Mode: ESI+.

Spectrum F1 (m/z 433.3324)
**major [> 30 %]** 69.070 [C5H9+], 81.070 [C6H9+], 95.086 [C7H11+], 107.086 [C8H11+], 109.101 [C8H13+], 121.101 [C9H13+], 145.102 [C11H13+], 147.117 [C11H15+], 240.105, 253.195, 304.120, 379.299 [C27H39O+ loss of 3 H2O], 397.311 [C27H41O2+ loss of 2 H2O], 415.321 [C27H43O3+ loss of H2O]
Identity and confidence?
Composition C27H45O4+; not identified further. Likely class: Steroids and steroid derivatives. Estimated probability 1.00. Retention time: 210 s.

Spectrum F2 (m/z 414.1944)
**major [> 30 %]** 126.022 [C2H8NO3S+], 151.075 [C9H11O2+]
**moderate [5–30 %]** 81.070 [C6H9+], 95.086 [C7H11+], 107.086 [C8H11+], 109.101 [C8H13+], 119.086 [C9H11+], 152.079, 191.106 [C12H15O2+], 235.131, 271.168 [C18H23O2+], 289.180 [C18H25O3+], 335.220 [C20H31O4+ loss of HNO2S], 397.308
What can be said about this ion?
Ion C20H32NO6S+, likely [M+H]+ of C20H31NO6S; structure open. Estimated probability 0.91. Retention time: 207 s.
Candidates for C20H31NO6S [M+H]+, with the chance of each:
- 19% Cc1c(O)cc2c(c1C)OC(C)(CCCC(C)C(=O)NCCS(=O)(=O)O)CC2 (in silico)
- 81% not listed

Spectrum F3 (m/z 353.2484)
**major [> 30 %]** 211.148 [C16H19+], 353.246 [C24H33O2+ precursor]
**moderate [5–30 %]** 81.070 [C6H9+], 95.086 [C7H11+], 121.102 [C9H13+], 143.086 [C11H11+], 155.085 [C12H11+], 157.101 [C12H13+], 159.117 [C12H15+], 197.132 [C15H17+], 253.158 [C18H21O+], 263.148, 271.169 [C18H23O2+ loss of C6H10], 335.237 [C24H31O+ loss of H2O]
What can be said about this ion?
Ion formula probably C24H33O2+. Estimated probability 0.77. Retention time: 214 s.

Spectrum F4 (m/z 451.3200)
**major [> 30 %]** 95.086 [C7H11+], 107.086 [C8H11+], 109.101 [C8H13+], 110.071, 119.086 [C9H11+], 145.102 [C11H13+], 156.077, 159.117 [C12H15+], 173.133 [C13H17+], 187.148 [C14H19+], 189.164 [C14H21+], 199.149 [C15H19+], 201.164 [C15H21+], 205.158 [C14H21O+]
Annotation?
Composition C30H43O3+; not identified further. Likely class: Prenol lipids. Estimated probability 1.00. Retention time: 213 s.

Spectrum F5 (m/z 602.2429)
**major [> 30 %]** 148.004, 486.265
**moderate [5–30 %]** 487.268, 504.276 [C26H43NNaO5S+ loss of H2O4S], 505.278
**minor [≤ 5 %]** 361.250, 466.285
What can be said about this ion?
taurodeoxycholic acid 3-sulfate, CC(CCC(=O)NCCS(=O)(=O)O)C1CCC2C3CCC4CC(OS(=O)(=O)O)CCC4(C)C3CC(O)C12C or a close isomer (C26H45NO9S2, [M+Na]+). Likely class: Steroids and steroid derivatives. Estimated probability 0.98. Retention time: 211 s.
Candidates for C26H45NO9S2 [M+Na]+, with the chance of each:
- 35% taurodeoxycholic acid 3-sulfate, CC(CCC(=O)NCCS(=O)(=O)O)C1CCC2C3CCC4CC(OS(=O)(=O)O)CCC4(C)C3CC(O)C12C
- 8% Taurochenodeoxycholic acid 3-sulfate, CC(CCC(=O)NCCS(=O)(=O)O)C1CCC2C3C(O)CC4CC(OS(=O)(=O)O)CCC4(C)C3CCC12C
- 5% Taurochenodeoxycholic acid 7-sulfate, CC(CCC(=O)NCCS(=O)(=O)O)C1CCC2C3C(OS(=O)(=O)O)CC4CC(O)CCC4(C)C3CCC12C
- 52% not listed

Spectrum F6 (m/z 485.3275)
**major [> 30 %]** 95.086 [C7H11+], 119.086 [C9H11+], 121.101 [C9H13+], 133.101 [C10H13+], 145.101 [C11H13+], 147.117 [C11H15+], 159.117 [C12H15+], 173.132 [C13H17+], 175.148 [C13H19+], 185.133 [C14H17+], 187.148 [C14H19+], 191.143 [C13H19O+], 199.148 [C15H19+], 201.164 [C15H21+]
What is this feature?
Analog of Machaerogenin (CC1(CO)CC2C3=CCC4C5(C)CCC(O)C(C)(C)C5CCC4(C)C3(C)CCC23CC1OC3=O); mass difference +13.9793, +O -H2. Likely C30H44O5, observed as [M+H]+. The scaffold is a hypothesis. Retention time: 208 s.

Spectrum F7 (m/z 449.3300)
**major [> 30 %]** 81.070 [C6H9+], 95.086 [C7H11+], 99.081 [C6H11O+], 109.101 [C8H13+], 145.101 [C11H13+], 147.117 [C11H15+], 156.077, 253.195, 271.205 [C19H27O+], 395.295 [C27H39O2+ loss of 3 H2O], 413.303 [C27H41O3+ loss of 2 H2O]
**moderate [5–30 %]** 107.085 [C8H11+], 131.086 [C10H11+], 159.117 [C12H15+]
Which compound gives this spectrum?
Composition C27H45O5+; not identified further. Estimated probability 0.99. Retention time: 209 s.

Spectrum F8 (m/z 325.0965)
**major [> 30 %]** 142.061 [C5H8N3O2+], 156.012 [C6H6NO2S+], 325.097 [C13H17N4O4S+ precursor]
**moderate [5–30 %]** 92.050 [C6H6N+], 108.044 [C6H6NO+], 157.015, 170.093 [C7H12N3O2+], 180.102 [C10H14NO2+], 231.088 [C11H11N4O2+ loss of C2H6O2S], 238.040, 297.066 [C11H13N4O4S+ loss of C2H4]
**minor [≤ 5 %]** 169.084, 232.039, 298.066
Annotation?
Ion C13H17N4O4S+, likely [M+H]+ of C13H16N4O4S; structure open. Likely class: Benzene and substituted derivatives. Estimated probability 0.98. Retention time: 212 s.
Candidates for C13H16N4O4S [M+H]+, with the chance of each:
- 9% CCOc1nc(NS(=O)(=O)c2ccc(N)cc2)cc(OC)n1 (in silico)
- 5% CCOc1cc(NS(=O)(=O)c2ccc(N)cc2)nc(OC)n1 (in silico)
- 3% CCOc1cc(OC)nc(NS(=O)(=O)c2ccc(N)cc2)n1 (in silico)
- 83% not listed

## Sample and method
Sample origin: Mus musculus
Acquired on: Q Exactive
Preparation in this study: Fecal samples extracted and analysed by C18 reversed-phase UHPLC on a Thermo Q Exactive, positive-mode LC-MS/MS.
Sample metadata: latitude and longitude as deposited: 42.06 N, 87.67 W; medium: high-fat diet; strain: C57BL/6N; time: day 4 of sleep disruption; method: C18 RP UHPLC, Q Exactive, positive mode; material: feces; treatment: sleep disruption
Dataset: ONR MouseStudy
MassIVE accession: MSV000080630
